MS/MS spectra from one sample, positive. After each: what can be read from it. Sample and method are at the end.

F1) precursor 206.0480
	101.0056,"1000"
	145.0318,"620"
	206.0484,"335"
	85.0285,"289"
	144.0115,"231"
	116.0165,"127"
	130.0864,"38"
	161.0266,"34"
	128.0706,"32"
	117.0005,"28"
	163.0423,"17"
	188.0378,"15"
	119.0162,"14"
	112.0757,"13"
Ion formula probably C7H12NO4S+. Confidence 0.82. It comes off at 0.4 min.
Assigned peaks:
m/z 206.0484 C7H12NO4S+ precursor
m/z 145.0318 C6H9O2S+ (loss of CH3NO2)
m/z 144.0115 C5H6NO2S+ (loss of C2H6O2)
m/z 116.0165 C4H6NOS+ (loss of C3H6O3)
m/z 101.0056 C4H5OS+
m/z 85.0285 C4H5O2+

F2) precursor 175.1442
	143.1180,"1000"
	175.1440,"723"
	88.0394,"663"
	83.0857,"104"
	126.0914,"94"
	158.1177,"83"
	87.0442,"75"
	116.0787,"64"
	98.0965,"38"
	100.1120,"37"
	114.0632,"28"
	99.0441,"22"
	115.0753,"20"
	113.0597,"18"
C8H19N2O2+; most likely C8H18N2O2 as [M+H]+. No structure assigned. Class: Carboxylic acids and derivatives. Confidence 0.95. It comes off at 0.6 min.
Possible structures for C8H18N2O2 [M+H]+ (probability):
methyl N-(6-aminohexyl)carbamate, COC(=O)NCCCCCCN 36%
other 64%
Assigned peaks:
m/z 175.1440 C8H19N2O2+ precursor
m/z 158.1177 C8H16NO2+ (loss of NH3)
m/z 143.1180 C7H15N2O+ (loss of CH4O)
m/z 126.0914 C7H12NO+ (loss of CH7NO)
m/z 88.0394 C3H6NO2+ (loss of C5H13N)
m/z 87.0442 C4H7O2+ (loss of C4H12N2)
m/z 83.0857 C6H11+ (loss of C2H8N2O2)

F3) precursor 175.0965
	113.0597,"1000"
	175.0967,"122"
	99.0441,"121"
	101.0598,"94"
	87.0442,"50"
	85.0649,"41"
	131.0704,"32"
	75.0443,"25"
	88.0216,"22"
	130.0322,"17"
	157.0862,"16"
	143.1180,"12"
C8H15O4+; most likely C8H14O4 as [M+H]+. No structure assigned. Confidence 0.93. It comes off at 0.8 min.
Possible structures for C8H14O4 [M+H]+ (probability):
2-(2-hydroxyethoxy)ethyl (E)-but-2-enoate, CC=CC(=O)OCCOCCO 14%
2-(2-hydroxyethoxy)ethyl 2-methylprop-2-enoate, C=C(C)C(=O)OCCOCCO 11%
2-[4-(2-hydroxyethoxy)but-2-ynoxy]ethanol, OCCOCC#CCOCCO 4%
O=C(OCCOCCO)C1CC1 (in silico) 3%
other 68%
Assigned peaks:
m/z 175.0967 C8H15O4+ precursor
m/z 113.0597 C6H9O2+ (loss of C2H6O2)
m/z 101.0598 C5H9O2+ (loss of C3H6O2)
m/z 99.0441 C5H7O2+ (loss of C3H8O2)
m/z 87.0442 C4H7O2+ (loss of C4H8O2)
m/z 85.0649 C5H9O+ (loss of C3H6O3)

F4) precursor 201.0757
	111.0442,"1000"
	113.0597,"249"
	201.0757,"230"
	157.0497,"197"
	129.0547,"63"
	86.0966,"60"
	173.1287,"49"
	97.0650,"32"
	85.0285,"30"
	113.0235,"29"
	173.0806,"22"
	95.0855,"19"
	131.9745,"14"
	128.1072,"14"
Composition C9H13O5+; not identified further. Confidence 1.00. It comes off at 0.9 min.
Assigned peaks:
m/z 201.0757 C9H13O5+ precursor
m/z 157.0497 C7H9O4+ (loss of C2H4O)
m/z 129.0547 C6H9O3+ (loss of C3H4O2)
m/z 113.0597 C6H9O2+ (loss of C3H4O3)
m/z 111.0442 C6H7O2+ (loss of C3H6O3)

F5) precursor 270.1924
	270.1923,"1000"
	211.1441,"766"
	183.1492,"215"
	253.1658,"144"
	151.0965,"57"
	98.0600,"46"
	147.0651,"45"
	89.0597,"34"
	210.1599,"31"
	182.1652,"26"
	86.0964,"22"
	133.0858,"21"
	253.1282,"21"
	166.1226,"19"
C12H24N5O2+; most likely C12H23N5O2 as [M+H]+. No structure assigned. Class: Carboxylic acids and derivatives. Confidence 0.99. It comes off at 0.7 min.
Possible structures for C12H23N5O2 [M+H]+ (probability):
cyclo(L-Leu-Arg), CC(C)CC1NC(=O)C(CCCNC(=N)N)NC1=O 45%
CCC(C)C1NC(=O)C(CCCNC(=N)N)NC1=O (in silico) 7%
other 48%
Assigned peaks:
m/z 270.1923 C12H24N5O2+ precursor
m/z 253.1658 C12H21N4O2+ (loss of NH3)
m/z 211.1441 C11H19N2O2+ (loss of CH5N3)
m/z 210.1599 C11H20N3O+ (loss of CH4N2O)
m/z 183.1492 C10H19N2O+ (loss of C2H5N3O)
m/z 98.0600 C5H8NO+

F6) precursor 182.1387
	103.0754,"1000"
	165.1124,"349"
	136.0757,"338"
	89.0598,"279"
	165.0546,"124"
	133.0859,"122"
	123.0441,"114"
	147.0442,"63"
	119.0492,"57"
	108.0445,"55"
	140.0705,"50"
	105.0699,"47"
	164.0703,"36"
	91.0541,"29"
Composition C7H20NO4+; not identified further. Another ion of the same compound would help confirm this. Confidence 0.97. It comes off at 0.7 min.
Assigned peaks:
m/z 165.1124 C7H17O4+ (loss of NH3)
m/z 133.0859 C6H13O3+ (loss of CH7NO)
m/z 103.0754 C5H11O2+ (loss of C2H9NO2)
m/z 89.0598 C4H9O2+ (loss of C3H11NO2)

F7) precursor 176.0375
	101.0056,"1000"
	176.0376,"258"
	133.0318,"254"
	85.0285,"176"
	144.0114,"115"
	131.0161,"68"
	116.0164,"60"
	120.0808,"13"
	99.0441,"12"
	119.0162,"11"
Composition C6H10NO3S+; not identified further. Confidence 0.97. It comes off at 0.4 min.
Assigned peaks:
m/z 176.0376 C6H10NO3S+ precursor
m/z 144.0114 C5H6NO2S+ (loss of CH4O)
m/z 133.0318 C5H9O2S+ (loss of HNCO)
m/z 131.0161 C5H7O2S+ (loss of CH3NO)
m/z 116.0164 C4H6NOS+ (loss of C2H4O2)
m/z 101.0056 C4H5OS+ (loss of C2H5NO2)
m/z 85.0285 C4H5O2+ (loss of C2H5NOS)

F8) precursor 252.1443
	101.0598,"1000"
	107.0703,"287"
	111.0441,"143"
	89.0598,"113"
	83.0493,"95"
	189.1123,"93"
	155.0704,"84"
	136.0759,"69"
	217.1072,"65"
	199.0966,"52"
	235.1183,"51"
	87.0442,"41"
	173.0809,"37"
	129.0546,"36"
C10H22NO6+; most likely C10H18O6 as [M+NH4]+. No structure assigned. Confidence 0.99. It comes off at 0.7 min.
Possible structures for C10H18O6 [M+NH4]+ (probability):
6-[2-(2-hydroxyethoxy)ethoxy]-6-oxohexanoic acid, O=C(O)CCCCC(=O)OCCOCCO 23%
other 77%
Assigned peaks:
m/z 235.1183 C10H19O6+ (loss of NH3)
m/z 217.1072 C10H17O5+ (loss of H2O + NH3)
m/z 199.0966 C10H15O4+ (loss of 2 H2O + NH3)
m/z 189.1123 C9H17O4+ (loss of CH5NO2)
m/z 155.0704 C8H11O3+ (loss of C2H11NO3)
m/z 111.0441 C6H7O2+
m/z 107.0703 C4H11O3+
m/z 101.0598 C5H9O2+
m/z 89.0598 C4H9O2+
m/z 87.0442 C4H7O2+
m/z 83.0493 C5H7O+

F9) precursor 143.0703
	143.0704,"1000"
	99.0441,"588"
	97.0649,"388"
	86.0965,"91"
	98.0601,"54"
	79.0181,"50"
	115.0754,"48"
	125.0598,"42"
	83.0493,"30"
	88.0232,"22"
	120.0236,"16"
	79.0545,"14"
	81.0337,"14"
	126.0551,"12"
Precursor ion composition C7H11O3+; no structure assigned. It comes off at 0.6 min.
Assigned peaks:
m/z 143.0704 C7H11O3+ precursor
m/z 125.0598 C7H9O2+ (loss of H2O)
m/z 115.0754 C6H11O2+ (loss of CO)
m/z 99.0441 C5H7O2+ (loss of C2H4O)
m/z 97.0649 C6H9O+ (loss of CH2O2)
m/z 83.0493 C5H7O+ (loss of C2H4O2)
m/z 79.0181 C5H3O+ (loss of C2H8O2)

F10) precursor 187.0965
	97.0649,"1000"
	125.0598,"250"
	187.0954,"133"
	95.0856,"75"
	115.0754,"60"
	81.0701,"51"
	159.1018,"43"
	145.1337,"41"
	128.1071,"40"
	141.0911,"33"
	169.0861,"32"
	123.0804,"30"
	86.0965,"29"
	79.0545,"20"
Composition C9H15O4+; not identified further. Confidence 1.00. It comes off at 0.7 min.
Assigned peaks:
m/z 187.0954 C9H15O4+ precursor
m/z 159.1018 C8H15O3+ (loss of CO)
m/z 125.0598 C7H9O2+ (loss of C2H6O2)
m/z 115.0754 C6H11O2+ (loss of C3H4O2)
m/z 97.0649 C6H9O+ (loss of C3H6O3)
m/z 95.0856 C7H11+ (loss of C2H4O4)
m/z 81.0701 C6H9+

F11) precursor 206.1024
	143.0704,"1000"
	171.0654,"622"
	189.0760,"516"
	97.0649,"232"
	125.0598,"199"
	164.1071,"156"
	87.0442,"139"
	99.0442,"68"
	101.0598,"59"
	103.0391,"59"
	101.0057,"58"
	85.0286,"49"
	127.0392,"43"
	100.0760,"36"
C8H16NO5+; most likely C8H12O5 as [M+NH4]+. No structure assigned. Confidence 0.94. It comes off at 0.7 min.
Assigned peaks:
m/z 189.0760 C8H13O5+ (loss of NH3)
m/z 171.0654 C8H11O4+ (loss of H2O + NH3)
m/z 143.0704 C7H11O3+ (loss of CH5NO2)
m/z 127.0392 C6H7O3+ (loss of C2H9NO2)
m/z 125.0598 C7H9O2+ (loss of CH7NO3)
m/z 103.0391 C4H7O3+
m/z 101.0598 C5H9O2+
m/z 99.0442 C5H7O2+
m/z 97.0649 C6H9O+
m/z 87.0442 C4H7O2+
m/z 85.0286 C4H5O2+

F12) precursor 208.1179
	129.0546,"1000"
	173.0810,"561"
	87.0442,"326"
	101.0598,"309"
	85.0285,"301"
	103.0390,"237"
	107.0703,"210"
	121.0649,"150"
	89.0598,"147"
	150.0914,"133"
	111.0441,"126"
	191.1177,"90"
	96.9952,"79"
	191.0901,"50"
C8H18NO5+; most likely C8H14O5 as [M+NH4]+. No structure assigned. Confidence 0.97. It comes off at 0.5 min.
Possible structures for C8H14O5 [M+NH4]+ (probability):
2-(2-hydroxyethoxy)ethyl 3-oxobutanoate, CC(=O)CC(=O)OCCOCCO 18%
other 82%
Assigned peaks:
m/z 173.0810 C8H13O4+ (loss of H2O + NH3)
m/z 129.0546 C6H9O3+ (loss of C2H9NO2)
m/z 111.0441 C6H7O2+ (loss of C2H11NO3)
m/z 107.0703 C4H11O3+
m/z 103.0390 C4H7O3+
m/z 101.0598 C5H9O2+
m/z 89.0598 C4H9O2+
m/z 87.0442 C4H7O2+
m/z 85.0285 C4H5O2+

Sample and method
Sample origin: Homo sapiens
Acquired on: Q Exactive
This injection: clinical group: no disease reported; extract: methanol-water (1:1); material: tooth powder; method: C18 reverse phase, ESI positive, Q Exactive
Data set: phase2 1000 teeth
